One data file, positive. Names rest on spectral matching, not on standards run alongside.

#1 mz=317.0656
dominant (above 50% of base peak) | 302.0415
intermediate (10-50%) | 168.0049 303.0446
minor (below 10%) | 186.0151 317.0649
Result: The ion is C16H13O7+. Likely class: Flavonoids. Retention time: 5.0 min.
Assigned peaks: 168.0049 C7H4O5+•; 302.0415 C15H10O7+•; 317.0649 precursor

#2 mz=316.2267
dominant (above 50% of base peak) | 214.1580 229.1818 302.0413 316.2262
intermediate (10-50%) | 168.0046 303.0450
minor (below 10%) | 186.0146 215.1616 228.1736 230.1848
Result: No annotation. Retention time: 5.0 min.

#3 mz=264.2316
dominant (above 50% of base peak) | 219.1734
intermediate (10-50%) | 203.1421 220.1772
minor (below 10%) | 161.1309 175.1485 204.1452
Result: The ion is C17H30NO+. Likely class: Benzene and substituted derivatives. Retention time: 5.9 min.
Assigned peaks: 175.1485 C13H19+ (loss of C4H11NO); 219.1734 C15H23O+ (loss of C2H7N)

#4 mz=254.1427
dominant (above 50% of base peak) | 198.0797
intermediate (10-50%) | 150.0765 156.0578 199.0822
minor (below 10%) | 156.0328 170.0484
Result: Irgarol, C11H19N5S, [M+H]+, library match (level 2). SMILES CSc1nc(NC2CC2)nc(NC(C)(C)C)n1. Belongs to Organoheterocyclic compounds / Triazines. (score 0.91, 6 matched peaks). Retention time: 6.7 min.
Assigned peaks: 150.0765 C6H8N5+; 156.0578 C6H10N3S+ (loss of C5H10N2); 170.0484 C5H8N5S+ (loss of C6H12); 198.0797 C7H12N5S+ (loss of C4H8)

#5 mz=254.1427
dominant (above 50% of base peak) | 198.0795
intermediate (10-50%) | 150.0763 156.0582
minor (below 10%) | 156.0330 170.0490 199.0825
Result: Putatively Irgarol (C11H19N5S, [M+H]+): CSc1nc(NC2CC2)nc(NC(C)(C)C)n1 A positional isomer or stereoisomer could give the same spectrum. Class: Organoheterocyclic compounds > Triazines. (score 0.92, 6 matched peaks). Retention time: 6.7 min.
Assigned peaks: 150.0763 C6H8N5+; 156.0582 C6H10N3S+ (loss of C5H10N2); 170.0490 C5H8N5S+ (loss of C6H12); 198.0795 C7H12N5S+ (loss of C4H8)

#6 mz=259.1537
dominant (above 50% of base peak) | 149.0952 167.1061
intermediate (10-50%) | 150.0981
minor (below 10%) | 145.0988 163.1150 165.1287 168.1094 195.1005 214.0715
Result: C13H23O5+; most likely C13H22O5 as [M+H]+. No structure assigned. Retention time: 6.9 min.
Assigned peaks: 149.0952 C10H13O+; 167.1061 C10H15O2+ (loss of C3H8O3); 195.1005 C11H15O3+ (loss of C2H8O2)

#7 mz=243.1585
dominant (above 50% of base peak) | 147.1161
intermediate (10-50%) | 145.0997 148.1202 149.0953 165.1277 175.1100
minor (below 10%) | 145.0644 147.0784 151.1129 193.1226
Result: The ion is C13H23O4+. Another ion of the same compound would help confirm this. Retention time: 7.0 min.
Assigned peaks: 145.0644 C10H9O+ (loss of C3H14O3); 147.1161 C11H15+ (loss of C2H8O4); 149.0953 C10H13O+ (loss of C3H10O3); 165.1277 C11H17O+ (loss of C2H6O3); 193.1226 C12H17O2+ (loss of CH6O2)

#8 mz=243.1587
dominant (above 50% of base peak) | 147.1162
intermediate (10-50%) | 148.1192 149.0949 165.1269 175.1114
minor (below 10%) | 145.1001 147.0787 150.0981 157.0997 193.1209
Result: C13H23O4+; most likely C13H22O4 as [M+H]+. No structure assigned. Retention time: 7.0 min.
Assigned peaks: 145.1001 C11H13+ (loss of C2H10O4); 147.1162 C11H15+ (loss of C2H8O4); 149.0949 C10H13O+ (loss of C3H10O3); 157.0997 C12H13+ (loss of CH10O4); 165.1269 C11H17O+ (loss of C2H6O3); 175.1114 C12H15O+ (loss of CH8O3); 193.1209 C12H17O2+ (loss of CH6O2)

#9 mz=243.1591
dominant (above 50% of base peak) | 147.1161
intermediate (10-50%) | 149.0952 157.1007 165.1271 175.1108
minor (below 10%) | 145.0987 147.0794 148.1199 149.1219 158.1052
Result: C13H23O4+; most likely C13H22O4 as [M+H]+. No structure assigned. Retention time: 7.5 min.
Assigned peaks: 147.0794 C10H11O+ (loss of C3H12O3); 147.1161 C11H15+ (loss of C2H8O4); 149.0952 C10H13O+ (loss of C3H10O3); 157.1007 C12H13+ (loss of CH10O4); 165.1271 C11H17O+ (loss of C2H6O3); 175.1108 C12H15O+ (loss of CH8O3)

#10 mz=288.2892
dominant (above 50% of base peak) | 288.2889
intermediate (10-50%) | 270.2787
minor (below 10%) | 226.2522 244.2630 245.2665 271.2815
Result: The ion is C17H38NO2+. Retention time: 7.9 min.
Possible structures for C17H37NO2 [M+H]+ (probability): 1-[1-hydroxyethyl(tridecyl)amino]ethanol, CCCCCCCCCCCCCN(C(C)O)C(C)O 0.34; not listed 0.66
Assigned peaks: 226.2522 C15H32N+ (loss of C2H6O2); 244.2630 C15H34NO+ (loss of C2H4O); 270.2787 C17H36NO+ (loss of H2O); 288.2889 precursor

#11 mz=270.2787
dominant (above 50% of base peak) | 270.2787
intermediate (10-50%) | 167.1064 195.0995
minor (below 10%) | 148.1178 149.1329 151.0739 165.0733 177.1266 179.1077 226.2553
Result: No confident match or formula. Retention time: 8.3 min.

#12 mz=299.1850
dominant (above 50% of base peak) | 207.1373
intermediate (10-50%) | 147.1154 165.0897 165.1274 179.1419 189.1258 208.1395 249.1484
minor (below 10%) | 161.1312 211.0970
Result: C16H27O5+; most likely C16H26O5 as [M+H]+. No structure assigned. Retention time: 8.3 min.
Possible structures for C16H26O5 [M+H]+ (probability): Artemether, COC1OC2OC3(C)CCC4C(C)CCC(C1C)C24OO3 0.30; CCCCC(OC)C1(O)C(C)=C(C)C(=O)C1CC(=O)OC 0.04; CCCCC1=CC2OC(C)(OC)C(C)(OC)OC2CC1=O 0.03; not listed 0.63
Assigned peaks: 147.1154 C11H15+; 161.1312 C12H17+; 165.0897 C10H13O2+; 165.1274 C11H17O+; 179.1419 C12H19O+; 189.1258 C13H17O+; 207.1373 C13H19O2+ (loss of C3H8O3); 249.1484 C15H21O3+ (loss of CH6O2)

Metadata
Source: Synechococcus sp.
Acquired on: maXis
Study design: Interlaboratory ring trial of non-targeted LC-MS/MS of dissolved organic matter (DOM) from seawater and a cyanobacterial (algal) extract. Samples were mixed in predefined proportions and spiked with standards, then analysed in many laboratories to test comparability of data.
Method: positive mode, MS2, maXis
Extract: PPL solid phase extract in 50% methanol
Material: seawater DOM plus 5 ug algae extract (low algae proportion)
Study: DOM LCMS Interlab Ring Trial - Lab 10
Repository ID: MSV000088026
